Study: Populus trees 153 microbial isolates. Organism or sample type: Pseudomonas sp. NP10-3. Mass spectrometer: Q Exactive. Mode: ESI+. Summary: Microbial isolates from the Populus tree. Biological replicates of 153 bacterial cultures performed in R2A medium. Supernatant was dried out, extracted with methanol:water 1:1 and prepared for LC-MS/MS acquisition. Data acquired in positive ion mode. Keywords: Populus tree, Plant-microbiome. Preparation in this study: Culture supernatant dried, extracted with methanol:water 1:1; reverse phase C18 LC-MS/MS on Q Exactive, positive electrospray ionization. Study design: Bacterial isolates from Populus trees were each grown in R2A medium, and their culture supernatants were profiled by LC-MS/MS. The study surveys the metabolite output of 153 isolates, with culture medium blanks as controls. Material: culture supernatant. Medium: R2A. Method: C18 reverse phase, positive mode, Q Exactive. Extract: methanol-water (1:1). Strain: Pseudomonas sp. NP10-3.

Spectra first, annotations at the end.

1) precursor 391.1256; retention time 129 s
(391.1255 89) C17H19N4O7+ (precursor)
(373.1149 32) C17H17N4O6+ loss of H2O
(355.1043 5) C17H15N4O5+ loss of 2 H2O
(258.0710 6)
(257.0673 100) C12H9N4O3+ loss of C5H10O4
(245.1137 18)
(217.1339 5) C13H17N2O+ loss of C4H2N2O6
(120.0810 6) C8H10N+
(116.0708 5) C5H10NO2+
2) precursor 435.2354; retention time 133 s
(435.2357 100) C20H31N6O5+ (precursor)
(417.2256 4) C20H29N6O4+ loss of H2O
(377.0192 3)
(305.1611 19) C15H21N4O3+ loss of C5H10N2O2
(289.1707 5)
(288.1671 72) C11H22N5O4+ loss of C9H9NO
(270.1565 12) C11H20N5O3+ loss of C9H11NO2
(253.1307 3) C11H17N4O3+ loss of C9H14N2O2
(235.1081 3) C12H15N2O3+
(225.1238 32) C11H17N2O3+
(223.1445 23) C12H19N2O2+
(195.1494 15) C11H19N2O+
(175.1192 7) C6H15N4O2+
(173.0923 10) C7H13N2O3+
(167.1546 20) C10H19N2+
(166.0867 3) C9H12NO2+
(158.0924 3) C6H12N3O2+
(143.1182 3) C7H15N2O+
(136.0758 3) C8H10NO+
(129.1024 7) C6H13N2O+
(128.0706 5) C6H10NO2+
(120.0809 11) C8H10N+
(116.0708 7) C5H10NO2+
(115.0868 6) C5H11N2O+
(114.0551 14) C5H8NO2+
(112.0871 4) C5H10N3+
(110.0714 5) C5H8N3+
3) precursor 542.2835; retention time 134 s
(542.2817 11) C24H40N5O9+ (precursor)
(456.2532 6)
(455.2507 32) C21H35N4O7+ loss of C3H5NO2
(411.1874 10) C18H27N4O7+ loss of C6H13NO2
(358.1978 35) C16H28N3O6+ loss of C8H12N2O3
(282.1453 9) C13H20N3O4+
(265.1164 8)
(264.1345 9) C13H18N3O3+
(243.1342 8) C11H19N2O4+
(227.1030 37) C10H15N2O4+
(199.1080 16) C9H15N2O3+
(195.1131 5) C10H15N2O2+
(185.0923 67) C8H13N2O3+
(183.1494 6) C10H19N2O+
(175.1080 6) C7H15N2O3+
(158.1007 5)
(157.0975 100) C7H13N2O2+
(129.1024 13) C6H13N2O+
(116.0708 6) C5H10NO2+
(110.0715 10) C5H8N3+
4) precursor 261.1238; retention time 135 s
(261.1237 100) C14H17N2O3+ (precursor)
(233.1289 8) C13H17N2O2+ loss of CO
(121.0842 3)
(120.0809 62) C8H10N+ loss of C6H7NO3
(118.0864 22)
(114.0551 4) C5H8NO2+ loss of C9H9NO
5) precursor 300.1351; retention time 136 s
(300.1348 43) C16H18N3O3+ (precursor)
(283.1278 7)
(282.1242 100) C16H16N3O2+ loss of H2O
(254.1292 19) C15H16N3O+ loss of CH2O2
(179.0818 7) C9H11N2O2+ loss of C7H7NO
(175.0869 17) C10H11N2O+ loss of C6H7NO2
(167.0818 12) C8H11N2O2+ loss of C8H7NO
(157.0763 9) C10H9N2+ loss of C6H9NO3
(155.0818 12) C7H11N2O2+ loss of C9H7NO
(139.0868 7) C7H11N2O+ loss of C9H7NO2
6) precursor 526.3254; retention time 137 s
(526.3279 24) C25H44N5O7+ (precursor)
(508.3133 8) C25H42N5O6+ loss of H2O
(427.2564 23) C20H35N4O6+ loss of C5H9NO
(414.2433 14)
(413.2401 100) C19H33N4O6+ loss of C6H11NO
(412.2625 9)
(411.2609 55) C20H35N4O5+ loss of C5H9NO2
(409.2466 11)
(395.2295 7) C19H31N4O5+ loss of C6H13NO2
(393.2499 23) C20H33N4O4+ loss of C5H11NO3
(383.2663 10) C19H35N4O4+ loss of C6H9NO3
(316.1875 27) C14H26N3O5+
(314.1716 8) C14H24N3O5+
(312.1924 53) C15H26N3O4+
(310.2130 23) C16H28N3O3+
(298.1766 10) C14H24N3O4+
(294.1815 19) C15H24N3O3+
(292.2029 13) C16H26N3O2+
(219.1344 8) C9H19N2O4+
(217.1187 49) C9H17N2O4+
(215.1393 13) C10H19N2O3+
(213.1237 8) C10H17N2O3+
(211.1445 79) C11H19N2O2+
(199.1080 23) C9H15N2O3+
(197.1287 54) C10H17N2O2+
(187.1077 15) C8H15N2O3+
(183.1495 93) C10H19N2O+
(171.1131 7) C8H15N2O2+
(169.1339 32) C9H17N2O+
(156.0769 8) C6H10N3O2+
(141.1025 8) C7H13N2O+
(136.0759 8) C8H10NO+
(129.1024 23) C6H13N2O+
(120.0808 9) C8H10N+
(116.0708 29) C5H10NO2+
(110.0714 27) C5H8N3+
7) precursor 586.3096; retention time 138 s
(586.3091 62) C26H44N5O10+ (precursor)
(568.3004 4) C26H42N5O9+ loss of H2O
(488.2440 14)
(487.2408 98) C21H35N4O9+ loss of C5H9NO
(469.2301 9) C21H33N4O8+ loss of C5H11NO2
(439.2562 22) C21H35N4O6+ loss of C5H9NO4
(411.2609 28)
(390.1878 4) C16H28N3O8+ loss of C10H16N2O2
(372.1776 5) C16H26N3O7+
(359.2013 7)
(358.1979 23) C16H28N3O6+
(341.1906 7)
(340.1873 72) C16H26N3O5+
(327.1743 6)
(326.1716 78) C15H24N3O5+
(308.1605 5) C15H22N3O4+
(298.1769 6) C14H24N3O4+
(261.1450 34) C11H21N2O5+
(243.1343 14) C11H19N2O4+
(228.1066 7)
(227.1030 100) C10H15N2O4+
(225.1239 9) C11H17N2O3+
(215.1394 9) C10H19N2O3+
(211.1445 5) C11H19N2O2+
(199.1080 19) C9H15N2O3+
(198.1322 4)
(197.1288 52) C10H17N2O2+
(169.1338 37) C9H17N2O+
(148.0607 23) C5H10NO4+
(130.0502 5) C5H8NO3+
(129.1024 13) C6H13N2O+
(116.0708 4) C5H10NO2+
(110.0715 9) C5H8N3+
(102.0551 9) C4H8NO2+
8) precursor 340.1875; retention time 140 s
(322.1762 4) C16H24N3O4+ loss of H2O
(229.1552 10) C11H21N2O3+ loss of C5H5NO2
(223.1446 8) C12H19N2O2+ loss of C4H7NO3
(210.0964 4)
(209.0924 87) C10H13N2O3+ loss of C6H13NO2
(197.1289 4) C10H17N2O2+ loss of C6H9NO3
(195.1495 8) C11H19N2O+ loss of C5H7NO4
(182.1011 5)
(181.0974 100) C9H13N2O2+ loss of C7H13NO3
(167.1547 10) C10H19N2+ loss of C6H7NO5
(132.1021 72) C6H14NO2+
(120.0810 7) C8H10N+
(116.0708 6) C5H10NO2+
(110.0714 6) C5H8N3+
9) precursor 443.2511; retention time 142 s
(425.2408 24) C20H33N4O6+ loss of H2O
(399.2713 6)
(355.0060 14)
(336.9954 6)
(330.2031 7) C15H28N3O5+ loss of C5H7NO2
(324.1929 17) C16H26N3O4+ loss of C4H9NO3
(312.1560 6) C14H22N3O5+ loss of C6H13NO2
(299.1395 6) C17H19N2O3+ loss of C3H16N2O4
(296.1974 45) C15H26N3O3+ loss of C5H9NO4
(279.1348 7) C14H19N2O4+ loss of C6H16N2O3
(234.1524 9)
(233.1500 100) C10H21N2O4+
(231.1709 7) C11H23N2O3+
(229.1550 11) C11H21N2O3+
(215.1395 60) C10H19N2O3+
(213.0873 25) C9H13N2O4+
(211.1443 8) C11H19N2O2+
(211.1081 44) C10H15N2O3+
(198.0764 19) C9H12NO4+
(197.1288 11) C10H17N2O2+
(185.0925 14) C8H13N2O3+
(183.1495 10) C10H19N2O+
(183.1132 72) C9H15N2O2+
(175.1191 12) C6H15N4O2+
(170.0816 10) C8H12NO3+
(169.1339 8) C9H17N2O+
(156.0773 6) C6H10N3O2+
(143.1181 6) C7H15N2O+
(136.0759 16) C8H10NO+
(132.1023 11) C6H14NO2+
(130.0501 9) C5H8NO3+
(129.1024 28) C6H13N2O+
(120.0658 91) C4H10NO3+
(116.0709 16) C5H10NO2+
(110.0716 16) C5H8N3+
(102.0551 17) C4H8NO2+
10) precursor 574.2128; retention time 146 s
(531.2248 18)
(530.2220 100) C27H26F2N9O+ loss of CO2
(488.2108 6) C25H24F2N9+ loss of C3H2O3
(399.1819 17)
(381.1718 5)
(355.1902 6)
(332.1102 34) C18H16F2NO3+
(263.0522 6) C14H9F2O3+
(199.1192 82) C8H15N4O2+
(157.0975 19) C7H13N2O2+
(139.0867 5) C7H11N2O+
(129.1024 12) C6H13N2O+
(120.0810 5) C8H10N+
(115.0868 9) C5H11N2O+
(110.0715 6) C5H8N3+
11) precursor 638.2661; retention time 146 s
(638.2678 24) C28H40N5O12+ (precursor)
(620.2556 6) C28H38N5O11+ loss of H2O
(525.1839 22) C22H29N4O11+ loss of C6H11NO
(507.1736 12) C22H27N4O10+ loss of C6H13NO2
(473.1880 17) C19H29N4O10+ loss of C9H11NO2
(461.1679 15) C21H25N4O8+ loss of C7H15NO4
(445.1940 16) C18H29N4O9+ loss of C10H11NO3
(427.1830 13)
(410.1567 6) C18H24N3O8+
(409.1722 5)
(361.1074 6)
(360.1045 100) C13H18N3O9+
(344.1459 30) C14H22N3O7+
(342.0935 21) C13H16N3O8+
(332.1090 15) C12H18N3O8+
(316.1519 5)
(314.0986 13) C12H16N3O7+
(298.1404 5) C13H20N3O5+
(295.1294 13) C14H19N2O5+
(277.1189 42) C14H17N2O4+
(245.0776 26) C9H13N2O6+
(231.1135 9) C13H15N2O2+
(231.0617 41) C8H11N2O6+
(229.1187 15) C10H17N2O4+
(217.0825 11) C8H13N2O5+
(203.0664 11) C7H11N2O5+
(197.1288 5) C10H17N2O2+
(185.0559 14) C7H9N2O4+
(183.1132 6) C9H15N2O2+
(166.0866 13) C9H12NO2+
(158.0453 9) C6H8NO4+
(136.0759 5) C8H10NO+
(129.1025 11) C6H13N2O+
(120.0810 11) C8H10N+
(110.0714 9) C5H8N3+
(102.0551 7) C4H8NO2+
12) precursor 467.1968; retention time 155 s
(467.1967 12) C21H31N4O6S+ (precursor)
(337.1593 10)
(336.1559 100) C16H22N3O5+ loss of C5H9NOS
(302.1174 6)
(291.1708 15) C16H23N2O3+ loss of C5H8N2O3S
(245.0959 12)
(223.1082 10) C11H15N2O3+
(217.1010 12)
(197.0922 4) C9H13N2O3+
(178.0865 20) C10H12NO2+
(171.0767 26) C7H11N2O3+
(166.0867 7) C9H12NO2+
(143.0817 4) C6H11N2O2+
(136.0759 12) C8H10NO+
(129.1024 4) C6H13N2O+
(120.0809 6) C8H10N+
(116.0708 4) C5H10NO2+
(104.0530 19) C4H10NS+

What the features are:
1 (391.1256): C17H19N4O7+; most likely C17H18N4O7 as [M+H]+. No structure assigned. Likely class: Pteridines and derivatives.
2 (435.2354): C20H31N6O5+; most likely C20H30N6O5 as [M+H]+. No structure assigned.
3 (542.2835): C24H40N5O9+; most likely C24H39N5O9 as [M+H]+. No structure assigned. Likely class: Polypeptides. (p = 0.97).
Structure candidates for C24H39N5O9 [M+H]+, most likely first: CC(C)CC(NC(=O)C(CCC(=O)O)NC(=O)C1CCCN1C(=O)C1CCCN1C(=O)C(N)CO)C(=O)O (in silico): 0.12; CCC(C)C(NC(=O)C(CCC(=O)O)NC(=O)C1CCCN1C(=O)C1CCCN1C(=O)C(N)CO)C(=O)O (in silico): 0.08; not listed: 0.80
4 (261.1238): C14H16N2O3, [M+H]+: cyclo(Phe-4-Hyp) or an isomer (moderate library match). O=C1NC(Cc2ccccc2)C(=O)N2CC(O)CC12. (Organic acids and derivatives / Carboxylic acids and derivatives)
5 (300.1351): Level 3: related to the [M+H]+ ion of a known compound, CC(C)CC1NC(=O)C2CC3(O)c4ccccc4NC3N2C1=O, with -CH4 (-16.0313 Da). That gives C16H17N3O3 ([M+H]+). The link is tentative.
6 (526.3254): C25H44N5O7+; most likely C25H43N5O7 as [M+H]+. No structure assigned. Likely class: Polypeptides.
7 (586.3096): C26H44N5O10+; most likely C26H43N5O10 as [M+H]+. No structure assigned. Likely class: Polypeptides. (p = 0.98)
8 (340.1875): The ion is C16H26N3O5+. May be an in-source fragment. (p = 0.93)
9 (443.2511): C20H35N4O7+; most likely C20H34N4O7 as [M+H]+. No structure assigned.
10 (574.2128): Formula C28H25F2N9O3 ([M+H]+), rings plus double bonds: 20. No structure assigned.
11 (638.2661): C28H40N5O12+; most likely C28H39N5O12 as [M+H]+. No structure assigned. Likely class: Carboxylic acids and derivatives. (p = 1.00)
12 (467.1968): C21H31N4O6S+; most likely C21H30N4O6S as [M+H]+. No structure assigned. Likely class: Carboxylic acids and derivatives. (p = 0.99).
Structure candidates for C21H30N4O6S [M+H]+, most likely first: CSCCC(N)C(=O)N1CC(O)CC1C(=O)NCC(=O)NC(Cc1ccccc1)C(=O)O (in silico): 0.17; not listed: 0.83
